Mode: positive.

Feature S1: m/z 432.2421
strong (>30%): 86.0972 [C5H12N+] 132.1023 [C6H14NO2+] 187.0793 [C9H15O2S+] 204.1060 [C9H18NO2S+] 228.1057 [C11H18NO2S+] 293.2120 [C18H29O3+] 316.1587 [C15H26NO4S+] 414.2322 [C21H36NO5S+ (H2O lost)]
medium (5-30%): 86.0608 [C4H8NO+] 244.1375 [C12H22NO2S+] 276.1275 [C12H22NO4S+] 300.1276 [C14H22NO4S+] 368.2263 [C20H34NO3S+ (CH2O2 + H2O lost)] 396.2215 [C21H34NO4S+ (2 H2O lost)]
Identity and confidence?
Likely formula C21H37NO6S ([M+H]+, ion C21H38NO6S+). Estimated probability 0.85. Retention 11.8 min.

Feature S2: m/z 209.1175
strong (>30%): 93.0706 [C7H9+] 107.0862 [C8H11+] 119.0861 [C9H11+ (C3H6O3 lost)] 121.1017 [C9H13+ (C3H4O3 lost)] 135.0808 [C9H11O+ (C3H6O2 lost)] 149.0603 [C9H9O2+ (C3H8O lost)] 149.0967 [C10H13O+ (C2H4O2 lost)] 149.1330 163.0758 [C10H11O2+ (C2H6O lost)] 163.1123 [C11H15O+ (CH2O2 lost)] 173.1329 191.1075 [C12H15O2+ (H2O lost)] 191.1438 209.1177 [precursor]
Best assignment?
Composition C12H17O3+; not identified further. Estimated probability 0.99. Retention 11.8 min.

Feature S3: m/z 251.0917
strong (>30%): 189.0916 [C12H13O2+ (CH2O3 lost)] 215.0709 [C13H11O3+ (2 H2O lost)] 233.0814 [C13H13O4+ (H2O lost)]
medium (5-30%): 81.0707 [C6H9+] 129.0705 [C10H9+] 131.0860 [C10H11+] 157.0654 [C11H9O+ (C2H6O4 lost)] 174.0681 [C11H10O2+•] 175.0760 [C11H11O2+ (C2H4O3 lost)] 187.0760 [C12H11O2+ (CH2O2 + H2O lost)] 187.1487 203.0708 [C12H11O3+ (CH4O2 lost)] 205.1594 233.1544
Best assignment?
Likely formula C13H14O5 ([M+H]+, ion C13H15O5+). Estimated probability 0.97. Retention 11.8 min.

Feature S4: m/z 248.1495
strong (>30%): 107.0861 [C8H11+] 121.1017 [C9H13+] 149.0966 [C10H13O+ (CH9NO4 lost)] 167.1071 [C10H15O2+ (CH7NO3 lost)]
medium (5-30%): 67.0552 [C5H7+] 81.0707 [C6H9+] 93.0706 [C7H9+] 105.0706 [C8H9+] 119.0861 [C9H11+] 131.0860 [C10H11+] 139.1121 [C9H15O+] 177.0916 [C11H13O2+ (H9NO3 lost)] 185.1178 [C10H17O3+ (CH5NO2 lost)] 195.1024 [C11H15O3+ (2 H2O + NH3 lost)]
Best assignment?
Likely formula C11H18O5 ([M+NH4]+, ion C11H22NO5+). Estimated probability 0.98. Retention 11.8 min.

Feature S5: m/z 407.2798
strong (>30%): 133.1017 [C10H13+] 159.1173 [C12H15+] 167.1071 [C10H15O2+] 169.0867 [C9H13O3+] 179.1073 [C11H15O2+] 201.1645 [C15H21+] 283.2433 [C21H31+] 311.2374 [C22H31O+ (C2H8O4 lost)] 335.2380 [C24H31O+ (H8O4 lost)] 353.2487 [C24H33O2+ (3 H2O lost)] 371.2591 [C24H35O3+ (2 H2O lost)]
medium (5-30%): 105.0705 [C8H9+] 255.2117 [C19H27+] 389.2699 [C24H37O4+ (H2O lost)]
Best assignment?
Likely formula C24H38O5 ([M+H]+, ion C24H39O5+). Likely class: Steroids and steroid derivatives. Estimated probability 0.98. Retention 11.8 min.

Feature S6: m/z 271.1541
strong (>30%): 147.1171 [C11H15+] 165.1277 [C11H17O+]
medium (5-30%): 93.0705 [C7H9+] 105.0705 [C8H9+] 107.0861 [C8H11+] 121.1017 [C9H13+] 123.1173 [C9H15+] 183.1385 [C11H19O2+ (C3H4O3 lost)] 189.1280 [C13H17O+ (CH6O4 lost)] 193.1229 [C12H17O2+ (C2H6O3 lost)] 207.1386 [C13H19O2+ (CH2O2 + H2O lost)] 217.1229 [C14H17O2+ (3 H2O lost)] 229.1439 [C12H21O4+ (C2H2O lost)] 235.1334 [C14H19O3+ (2 H2O lost)]
Identity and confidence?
Likely formula C14H22O5 ([M+H]+, ion C14H23O5+). Estimated probability 0.92. Retention 11.8 min.

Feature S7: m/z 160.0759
strong (>30%): 118.0657 [C8H8N+ (C2H2O lost)] 160.0762 [precursor]
medium (5-30%): 113.9643 133.0652 [C9H9O+ (HCN lost)]
weak (<5%): 95.0861 96.0896 101.0603 105.0708 [C8H9+ (C2HNO lost)] 117.0705 [C9H9+ (HNCO lost)] 119.0866 125.0600 131.9745 132.0448 [C8H6NO+ (C2H4 lost)] 133.1017
Which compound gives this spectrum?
Likely formula C10H9NO ([M+H]+, ion C10H10NO+). Estimated probability 0.94. Retention 11.8 min.

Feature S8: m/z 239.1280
strong (>30%): 123.0445 [C7H7O2+] 203.1071 [C13H15O2+ (2 H2O lost)]
medium (5-30%): 121.1016 [C9H13+] 161.0600 [C10H9O2+ (C3H10O2 lost)] 221.1177 [C13H17O3+ (H2O lost)]
weak (<5%): 119.0860 123.0807 149.0601 175.1486 179.1072 193.1225 203.1443 221.1523 239.1272 [precursor]
What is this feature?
Likely formula C13H18O4 ([M+H]+, ion C13H19O4+). Estimated probability 0.82. Retention 11.9 min.

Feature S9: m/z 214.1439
strong (>30%): 116.0711 [C5H10NO2+ (C6H10O lost)]
medium (5-30%): 70.0660 [C4H8N+] 71.0864 [C5H11+] 99.0811 [C6H11O+] 214.1444 [precursor]
weak (<5%): 81.0707 [C6H9+] 121.0290 121.1018 122.1050 135.1172 150.0999 167.1072 168.1108 168.1385 [C10H18NO+ (CH2O2 lost)]
Best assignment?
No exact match. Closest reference: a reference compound, CCCCCCCCCCCC(=O)N1CCCC1C(=O)O ([M+H]+ 298.2377), shifted by -84.0939 (-C6H12). (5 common, 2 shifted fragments) Likely C11H19NO3, observed as [M+H]+. The scaffold is a hypothesis. Retention 11.9 min.

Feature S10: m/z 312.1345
strong (>30%): 295.1086 [C17H15N2O3+ (NH3 lost)] 312.1351 [precursor]
medium (5-30%): 70.0660 [C4H8N+] 81.0707 [C6H9+] 93.0706 [C7H9+] 95.0863 [C7H11+] 107.0861 [C8H11+] 121.1017 [C9H13+] 156.0812 [C11H10N+] 188.0712 [C11H10NO2+] 266.1299 [C16H16N3O+ (CH2O2 lost)] 269.1297 [C16H17N2O2+ (HNCO lost)] 275.2013 276.2045
Best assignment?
Likely formula C17H17N3O3 ([M+H]+, ion C17H18N3O3+). Estimated probability 0.88. Retention 11.9 min.

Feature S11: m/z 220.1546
strong (>30%): 139.1122 [C9H15O+ (CH7NO3 lost)] 157.1228 [C9H17O2+ (CH5NO2 lost)]
medium (5-30%): 69.0708 [C5H9+] 97.1019 [C7H13+] 111.1175 [C8H15+] 121.1016 [C9H13+ (CH9NO4 lost)] 185.1179 [C10H17O3+ (H2O + NH3 lost)] 203.1077 203.1285 [C10H19O4+ (NH3 lost)]
weak (<5%): 81.0707 [C6H9+] 95.0863 123.0445 161.0966 161.1333
Identity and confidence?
Likely formula C10H18O4 ([M+NH4]+, ion C10H22NO4+). Estimated probability 0.99. Retention 11.9 min.

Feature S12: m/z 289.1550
strong (>30%): 228.1389 [C15H18NO+ (CH3NO2 lost)] 229.1341 [C14H17N2O+ (C2H4O2 lost)] 289.1554 [precursor]
medium (5-30%): 95.0862 [C7H11+] 97.0655 [C6H9O+] 109.1019 [C8H13+] 146.0605 [C9H8NO+] 155.1072 [C9H15O2+] 165.1280 [C11H17O+] 172.0398 [C10H6NO2+] 216.0663 [C12H10NO3+ (C4H11N lost)] 254.1184 [C16H16NO2+ (H2O + NH3 lost)]
weak (<5%): 100.1128 [C6H14N+] 147.1172 [C11H15+]
Best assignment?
Likely formula C16H20N2O3 ([M+H]+, ion C16H21N2O3+). Estimated probability 0.79. Retention 11.9 min.

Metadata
Organism or sample type: Mus musculus
Mass spectrometer: Q-Exactive
Study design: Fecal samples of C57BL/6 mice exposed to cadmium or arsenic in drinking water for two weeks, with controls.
Sample: medium: drinking water; strain: C57BL/6; material: feces; method: nanoLC Q-Exactive positive DDA; time: 2 weeks exposure
Study: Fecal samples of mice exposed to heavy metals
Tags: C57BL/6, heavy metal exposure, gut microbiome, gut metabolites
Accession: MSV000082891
